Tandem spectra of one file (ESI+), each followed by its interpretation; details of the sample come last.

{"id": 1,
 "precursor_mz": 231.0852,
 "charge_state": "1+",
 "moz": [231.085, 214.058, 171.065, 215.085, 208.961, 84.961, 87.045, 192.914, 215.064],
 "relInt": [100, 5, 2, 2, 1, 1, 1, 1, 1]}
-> Ion formula C9H12N4NaO2+; adduct and structure open. This ion alone may not settle the call. Estimated probability 0.98. Retention 25 s.
Peaks:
  231.085 C9H12N4NaO2+ precursor
  214.058 C9H9N3NaO2+ loss of NH3
  171.065 C7H8N4Na+ loss of C2H4O2
  87.045 C4H7O2+ loss of C5H5N4Na

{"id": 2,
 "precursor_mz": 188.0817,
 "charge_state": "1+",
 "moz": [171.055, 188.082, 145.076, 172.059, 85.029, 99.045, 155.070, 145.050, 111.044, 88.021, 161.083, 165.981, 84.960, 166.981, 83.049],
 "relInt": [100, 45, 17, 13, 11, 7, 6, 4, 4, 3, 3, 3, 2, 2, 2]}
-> Ion C10H10N3O+, likely [M+H]+ of C10H9N3O; structure open. Estimated probability 0.93. Retention 36 s.
Peaks:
  188.082 C10H10N3O+ precursor
  171.055 C10H7N2O+ loss of NH3
  145.076 C9H9N2+ loss of HNCO

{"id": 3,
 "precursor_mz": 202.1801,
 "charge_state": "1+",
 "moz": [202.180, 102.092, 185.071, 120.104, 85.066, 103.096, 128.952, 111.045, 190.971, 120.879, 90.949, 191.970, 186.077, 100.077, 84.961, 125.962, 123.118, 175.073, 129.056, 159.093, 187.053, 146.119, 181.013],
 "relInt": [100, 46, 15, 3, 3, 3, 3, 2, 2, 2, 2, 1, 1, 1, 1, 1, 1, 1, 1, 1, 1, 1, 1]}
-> Ion formula C11H24NO2+; adduct and structure open. Estimated probability 1.00. Retention 27 s.
Possible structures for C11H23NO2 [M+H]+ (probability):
  4-Hydroxy-1-(2-hydroxyethyl)-2,2,6,6-tetramethylpiperidine, CC1(C)CC(O)CC(C)(C)N1CCO 0.11
  something else 0.89
Peaks:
  202.180 C11H24NO2+ precursor
  120.104 C5H14NO2+ loss of C6H10
  102.092 C5H12NO+ loss of C6H12O
  85.066 C5H9O+ loss of C6H15NO

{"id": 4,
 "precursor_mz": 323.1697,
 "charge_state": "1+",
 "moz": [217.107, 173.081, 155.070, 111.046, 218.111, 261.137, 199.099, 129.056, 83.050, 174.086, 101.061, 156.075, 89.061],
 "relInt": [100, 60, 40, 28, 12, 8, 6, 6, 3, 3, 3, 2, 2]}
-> Ion formula C14H27O8+; adduct and structure open. Likely class: Fatty Acyls. Estimated probability 0.98. Retention 11 s.
Peaks:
  217.107 C10H17O5+ loss of C4H10O3
  173.081 C8H13O4+ loss of C6H14O4
  129.056 C6H9O3+ loss of C8H18O5
  111.046 C6H7O2+

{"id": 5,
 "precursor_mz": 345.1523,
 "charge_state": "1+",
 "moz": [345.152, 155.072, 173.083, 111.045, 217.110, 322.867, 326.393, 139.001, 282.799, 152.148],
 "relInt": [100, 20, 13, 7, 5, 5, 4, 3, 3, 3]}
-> Ion formula C14H26NaO8+; adduct and structure open. Likely class: Fatty Acyls. This ion alone may not settle the call. Estimated probability 0.96. Retention 17 s.
Peaks:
  345.152 C14H26NaO8+ precursor
  217.110 C10H17O5+ loss of C4H9NaO3
  173.083 C8H13O4+ loss of C6H13NaO4
  139.001 C4H4NaO4+
  111.045 C6H7O2+

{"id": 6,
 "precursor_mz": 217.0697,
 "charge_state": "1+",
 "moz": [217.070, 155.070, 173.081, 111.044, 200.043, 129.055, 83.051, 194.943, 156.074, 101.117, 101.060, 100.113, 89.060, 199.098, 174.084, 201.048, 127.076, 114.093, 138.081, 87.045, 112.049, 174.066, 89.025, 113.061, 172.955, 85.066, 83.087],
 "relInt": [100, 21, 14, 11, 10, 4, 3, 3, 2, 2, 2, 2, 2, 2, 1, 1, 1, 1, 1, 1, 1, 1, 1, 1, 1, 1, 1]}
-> Ion formula C8H10N4NaO2+; adduct and structure open. This ion alone may not settle the call. Estimated probability 0.98. Retention 34 s.
Peaks:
  217.070 C8H10N4NaO2+ precursor
  200.043 C8H7N3NaO2+ loss of NH3
  173.081 C7H10N4Na+ loss of CO2
  111.044 C6H7O2+ loss of C2H3N4Na
  101.060 C5H9O2+ loss of C3HN4Na
  87.045 C4H7O2+ loss of C4H3N4Na
  83.051 C5H7O+ loss of C3H3N4NaO

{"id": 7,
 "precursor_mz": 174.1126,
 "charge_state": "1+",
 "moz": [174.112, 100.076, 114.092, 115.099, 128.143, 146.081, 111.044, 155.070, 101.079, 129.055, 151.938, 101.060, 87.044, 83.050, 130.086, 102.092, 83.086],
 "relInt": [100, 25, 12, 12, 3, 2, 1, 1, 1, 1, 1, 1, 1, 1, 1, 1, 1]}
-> Ion formula C8H16NO3+; adduct and structure open. Estimated probability 0.99. Retention 18 s.
Peaks:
  174.112 C8H16NO3+ precursor
  146.081 C6H12NO3+ loss of C2H4
  114.092 C6H12NO+ loss of C2H4O2
  111.044 C6H7O2+ loss of C2H9NO
  100.076 C5H10NO+ loss of C3H6O2

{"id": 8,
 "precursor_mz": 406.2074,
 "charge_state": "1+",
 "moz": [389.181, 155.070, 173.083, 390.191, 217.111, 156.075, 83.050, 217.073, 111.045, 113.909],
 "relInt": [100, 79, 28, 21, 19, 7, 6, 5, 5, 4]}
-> Ion formula C18H32NO9+; adduct and structure open. Likely class: Carboxylic acids and derivatives. Estimated probability 0.99. Retention 37 s.
Peaks:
  389.181 C18H29O9+ loss of NH3
  111.045 C6H7O2+
  83.050 C5H7O+

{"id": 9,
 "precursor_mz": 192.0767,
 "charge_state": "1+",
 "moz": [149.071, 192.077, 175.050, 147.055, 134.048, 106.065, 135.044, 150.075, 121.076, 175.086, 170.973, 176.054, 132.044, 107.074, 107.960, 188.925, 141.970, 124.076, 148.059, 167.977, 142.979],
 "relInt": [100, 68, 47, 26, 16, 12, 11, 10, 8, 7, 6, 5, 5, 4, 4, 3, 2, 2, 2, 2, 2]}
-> Ion formula C9H10N3O2+; adduct and structure open. Estimated probability 1.00. Retention 41 s.
Peaks:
  192.077 C9H10N3O2+ precursor
  175.050 C9H7N2O2+ loss of NH3
  149.071 C8H9N2O+ loss of HNCO
  147.055 C8H7N2O+ loss of CH3NO
  135.044 C8H7O2+ loss of CH3N3
  132.044 C8H6NO+ loss of CH4N2O
  121.076 C7H9N2+ loss of C2HNO2
  106.065 C7H8N+ loss of C2H2N2O2

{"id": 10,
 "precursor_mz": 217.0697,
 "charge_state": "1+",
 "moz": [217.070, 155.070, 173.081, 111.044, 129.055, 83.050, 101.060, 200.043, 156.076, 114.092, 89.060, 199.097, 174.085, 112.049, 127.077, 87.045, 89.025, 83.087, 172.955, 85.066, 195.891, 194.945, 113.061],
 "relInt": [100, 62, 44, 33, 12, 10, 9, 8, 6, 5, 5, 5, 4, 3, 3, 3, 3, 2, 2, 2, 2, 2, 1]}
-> Ion formula C8H10N4NaO2+; adduct and structure open. This ion alone may not settle the call. Estimated probability 0.98. Retention 28 s.
Peaks:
  217.070 C8H10N4NaO2+ precursor
  200.043 C8H7N3NaO2+ loss of NH3
  173.081 C7H10N4Na+ loss of CO2
  111.044 C6H7O2+ loss of C2H3N4Na
  101.060 C5H9O2+ loss of C3HN4Na
  87.045 C4H7O2+ loss of C4H3N4Na
  83.050 C5H7O+ loss of C3H3N4NaO

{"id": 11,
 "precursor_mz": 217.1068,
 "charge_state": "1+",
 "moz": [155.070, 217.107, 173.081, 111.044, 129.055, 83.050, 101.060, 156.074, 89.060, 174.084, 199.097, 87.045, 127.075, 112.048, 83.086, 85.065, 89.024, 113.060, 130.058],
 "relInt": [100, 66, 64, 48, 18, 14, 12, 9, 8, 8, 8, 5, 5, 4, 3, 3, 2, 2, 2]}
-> Ion formula C10H17O5+; adduct and structure open. May be an in-source fragment. Estimated probability 0.99. Retention 8 s.
Peaks:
  217.107 C10H17O5+ precursor
  199.097 C10H15O4+ loss of H2O
  173.081 C8H13O4+ loss of C2H4O
  129.055 C6H9O3+ loss of C4H8O2
  127.075 C7H11O2+ loss of C3H6O3
  111.044 C6H7O2+ loss of C4H10O3
  101.060 C5H9O2+ loss of C5H8O3
  89.060 C4H9O2+ loss of C6H8O3
  87.045 C4H7O2+ loss of C6H10O3
  83.050 C5H7O+ loss of C5H10O4

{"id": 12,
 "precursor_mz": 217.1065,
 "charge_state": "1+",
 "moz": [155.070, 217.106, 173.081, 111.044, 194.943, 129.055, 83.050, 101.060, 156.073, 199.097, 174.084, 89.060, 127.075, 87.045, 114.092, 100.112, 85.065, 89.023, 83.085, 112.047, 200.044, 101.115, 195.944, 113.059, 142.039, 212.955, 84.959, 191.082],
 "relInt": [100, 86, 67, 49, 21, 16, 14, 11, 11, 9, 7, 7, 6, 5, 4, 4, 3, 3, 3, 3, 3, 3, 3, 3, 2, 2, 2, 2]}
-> Ion formula C10H17O5+; adduct and structure open. Estimated probability 0.99. Retention 42 s.
Peaks:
  217.106 C10H17O5+ precursor
  199.097 C10H15O4+ loss of H2O
  173.081 C8H13O4+ loss of C2H4O
  129.055 C6H9O3+ loss of C4H8O2
  127.075 C7H11O2+ loss of C3H6O3
  111.044 C6H7O2+ loss of C4H10O3
  101.060 C5H9O2+ loss of C5H8O3
  89.060 C4H9O2+ loss of C6H8O3
  87.045 C4H7O2+ loss of C6H10O3
  83.050 C5H7O+ loss of C5H10O4

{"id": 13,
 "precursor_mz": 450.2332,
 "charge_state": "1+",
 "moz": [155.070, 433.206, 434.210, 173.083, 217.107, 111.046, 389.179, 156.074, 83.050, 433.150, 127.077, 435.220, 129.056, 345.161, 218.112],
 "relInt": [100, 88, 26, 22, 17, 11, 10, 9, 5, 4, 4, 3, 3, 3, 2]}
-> Ion formula C20H36NO10+; adduct and structure open. Estimated probability 0.99. Retention 40 s.
Peaks:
  433.206 C20H33O10+ loss of NH3
  389.179 C18H29O9+ loss of C2H7NO
  217.107 C10H17O5+
  111.046 C6H7O2+
  83.050 C5H7O+

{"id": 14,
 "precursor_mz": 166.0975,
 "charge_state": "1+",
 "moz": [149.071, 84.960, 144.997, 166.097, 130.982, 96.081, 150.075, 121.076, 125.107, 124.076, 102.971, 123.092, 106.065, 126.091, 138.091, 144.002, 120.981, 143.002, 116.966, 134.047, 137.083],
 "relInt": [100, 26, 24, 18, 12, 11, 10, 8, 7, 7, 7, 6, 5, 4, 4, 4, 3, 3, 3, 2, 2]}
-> Ion C8H12N3O+, likely [M+H]+ of C8H11N3O; structure open. Estimated probability 0.96. Retention 18 s.
Possible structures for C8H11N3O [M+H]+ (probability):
  (3-amino-4-methylphenyl)urea, Cc1ccc(NC(N)=O)cc1N 0.17
  (5-amino-2-methylphenyl)urea, Cc1ccc(N)cc1NC(N)=O 0.03
  something else 0.80
Peaks:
  166.097 C8H12N3O+ precursor
  149.071 C8H9N2O+ loss of NH3
  126.091 C7H12NO+ loss of CN2
  124.076 C7H10NO+ loss of CH2N2
  123.092 C7H11N2+ loss of HNCO
  121.076 C7H9N2+ loss of CH3NO
  106.065 C7H8N+ loss of CH4N2O
  96.081 C6H10N+ loss of C2H2N2O

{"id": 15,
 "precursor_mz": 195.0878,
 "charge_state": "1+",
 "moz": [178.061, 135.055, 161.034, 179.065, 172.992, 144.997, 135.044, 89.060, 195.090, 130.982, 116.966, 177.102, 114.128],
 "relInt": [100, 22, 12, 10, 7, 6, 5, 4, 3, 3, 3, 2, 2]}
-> Ion formula C8H11N4O2+; adduct and structure open. Estimated probability 1.00. Retention 35 s.
Possible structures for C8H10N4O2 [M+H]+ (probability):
  [3-(carbamoylamino)phenyl]urea, NC(=O)Nc1cccc(NC(N)=O)c1 0.38
  3-(2-carbamoylhydrazinyl)benzamide, NC(=O)NNc1cccc(C(N)=O)c1 0.04
  something else 0.58
Peaks:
  195.090 C8H11N4O2+ precursor
  178.061 C8H8N3O2+ loss of NH3
  135.055 C7H7N2O+ loss of CH4N2O

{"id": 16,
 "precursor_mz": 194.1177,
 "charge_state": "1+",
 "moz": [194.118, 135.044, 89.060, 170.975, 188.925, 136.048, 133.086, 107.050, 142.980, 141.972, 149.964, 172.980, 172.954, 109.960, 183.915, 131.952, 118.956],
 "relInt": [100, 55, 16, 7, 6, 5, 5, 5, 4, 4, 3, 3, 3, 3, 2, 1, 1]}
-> Ion formula C11H16NO2+; adduct and structure open. Estimated probability 0.99. Retention 11 s.
Peaks:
  194.118 C11H16NO2+ precursor
  135.044 C8H7O2+ loss of C3H9N
  107.050 C7H7O+ loss of C4H9NO

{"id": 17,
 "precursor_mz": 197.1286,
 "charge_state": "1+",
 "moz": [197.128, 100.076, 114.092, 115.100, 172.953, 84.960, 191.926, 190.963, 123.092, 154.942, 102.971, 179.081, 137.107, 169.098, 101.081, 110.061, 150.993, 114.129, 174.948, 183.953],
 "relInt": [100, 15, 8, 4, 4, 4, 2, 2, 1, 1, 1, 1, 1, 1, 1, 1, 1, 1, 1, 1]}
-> Ion formula C10H17N2O2+; adduct and structure open. Estimated probability 0.91. Retention 21 s.
Peaks:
  197.128 C10H17N2O2+ precursor
  169.098 C8H13N2O2+ loss of C2H4
  137.107 C8H13N2+ loss of C2H4O2
  123.092 C7H11N2+ loss of C3H6O2
  114.129 C7H16N+ loss of C3HNO2
  114.092 C6H12NO+ loss of C4H5NO
  110.061 C6H8NO+ loss of C4H9NO
  100.076 C5H10NO+ loss of C5H7NO

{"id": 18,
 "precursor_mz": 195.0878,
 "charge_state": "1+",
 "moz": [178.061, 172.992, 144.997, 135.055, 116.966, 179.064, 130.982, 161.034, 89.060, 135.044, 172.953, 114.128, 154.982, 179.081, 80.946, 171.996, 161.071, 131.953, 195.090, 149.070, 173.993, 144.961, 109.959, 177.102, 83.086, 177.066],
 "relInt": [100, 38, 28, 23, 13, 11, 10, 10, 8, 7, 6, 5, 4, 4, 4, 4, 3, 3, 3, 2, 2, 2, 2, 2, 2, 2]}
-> Ion formula C8H11N4O2+; adduct and structure open. Estimated probability 1.00. Retention 29 s.
Possible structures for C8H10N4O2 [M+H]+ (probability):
  [3-(carbamoylamino)phenyl]urea, NC(=O)Nc1cccc(NC(N)=O)c1 0.38
  3-(2-carbamoylhydrazinyl)benzamide, NC(=O)NNc1cccc(C(N)=O)c1 0.04
  something else 0.58
Peaks:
  195.090 C8H11N4O2+ precursor
  178.061 C8H8N3O2+ loss of NH3
  135.055 C7H7N2O+ loss of CH4N2O

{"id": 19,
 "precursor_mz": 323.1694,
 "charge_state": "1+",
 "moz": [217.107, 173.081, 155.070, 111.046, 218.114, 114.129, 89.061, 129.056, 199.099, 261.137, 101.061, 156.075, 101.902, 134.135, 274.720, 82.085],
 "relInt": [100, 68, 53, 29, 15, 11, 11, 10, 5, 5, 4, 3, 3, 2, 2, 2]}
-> Ion formula C14H27O8+; adduct and structure open. Likely class: Fatty Acyls. Estimated probability 0.98. Retention 33 s.
Peaks:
  261.137 C12H21O6+ loss of C2H6O2
  217.107 C10H17O5+ loss of C4H10O3
  173.081 C8H13O4+ loss of C6H14O4
  129.056 C6H9O3+ loss of C8H18O5
  111.046 C6H7O2+
  101.061 C5H9O2+
  89.061 C4H9O2+

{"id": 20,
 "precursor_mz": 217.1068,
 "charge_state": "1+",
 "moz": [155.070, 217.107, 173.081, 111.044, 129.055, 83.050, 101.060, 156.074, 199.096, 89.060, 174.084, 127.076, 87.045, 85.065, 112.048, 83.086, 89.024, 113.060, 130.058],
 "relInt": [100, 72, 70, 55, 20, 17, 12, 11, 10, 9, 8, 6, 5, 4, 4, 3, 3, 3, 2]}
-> Ion formula C10H17O5+; adduct and structure open. May be an in-source fragment. Estimated probability 0.99. Retention 2 s.
Peaks:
  217.107 C10H17O5+ precursor
  199.096 C10H15O4+ loss of H2O
  173.081 C8H13O4+ loss of C2H4O
  129.055 C6H9O3+ loss of C4H8O2
  127.076 C7H11O2+ loss of C3H6O3
  111.044 C6H7O2+ loss of C4H10O3
  101.060 C5H9O2+ loss of C5H8O3
  89.060 C4H9O2+ loss of C6H8O3
  87.045 C4H7O2+ loss of C6H10O3
  83.050 C5H7O+ loss of C5H10O4

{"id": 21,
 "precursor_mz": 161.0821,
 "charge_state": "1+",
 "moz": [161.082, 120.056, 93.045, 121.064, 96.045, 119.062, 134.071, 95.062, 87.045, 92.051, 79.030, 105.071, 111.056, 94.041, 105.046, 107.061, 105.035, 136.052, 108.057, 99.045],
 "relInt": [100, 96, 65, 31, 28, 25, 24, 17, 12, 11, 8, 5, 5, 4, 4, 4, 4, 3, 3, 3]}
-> Ion formula C8H9N4+; adduct and structure open. Estimated probability 0.92. Retention 3 s.
Peaks:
  161.082 C8H9N4+ precursor
  134.071 C7H8N3+ loss of HCN
  120.056 C6H6N3+ loss of C2H3N
  119.062 C7H7N2+ loss of CH2N2
  107.061 C6H7N2+ loss of C2H2N2
  105.046 C6H5N2+ loss of C2H4N2
  95.062 C5H7N2+ loss of C3H2N2
  94.041 C4H4N3+ loss of C4H5N
  93.045 C5H5N2+ loss of C3H4N2
  92.051 C6H6N+ loss of C2H3N3
  79.030 C4H3N2+ loss of C4H6N2

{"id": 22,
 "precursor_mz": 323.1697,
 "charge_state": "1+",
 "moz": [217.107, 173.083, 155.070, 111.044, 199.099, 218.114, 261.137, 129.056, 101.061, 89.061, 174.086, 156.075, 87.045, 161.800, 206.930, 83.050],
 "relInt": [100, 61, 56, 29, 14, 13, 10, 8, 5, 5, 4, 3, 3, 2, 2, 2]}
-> Ion formula C14H27O8+; adduct and structure open. Likely class: Fatty Acyls. Estimated probability 0.98. Retention 17 s.
Peaks:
  217.107 C10H17O5+ loss of C4H10O3
  129.056 C6H9O3+ loss of C8H18O5
  111.044 C6H7O2+
  101.061 C5H9O2+
  89.061 C4H9O2+

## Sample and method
Species: Homo sapiens
MS platform: Q Exactive
Study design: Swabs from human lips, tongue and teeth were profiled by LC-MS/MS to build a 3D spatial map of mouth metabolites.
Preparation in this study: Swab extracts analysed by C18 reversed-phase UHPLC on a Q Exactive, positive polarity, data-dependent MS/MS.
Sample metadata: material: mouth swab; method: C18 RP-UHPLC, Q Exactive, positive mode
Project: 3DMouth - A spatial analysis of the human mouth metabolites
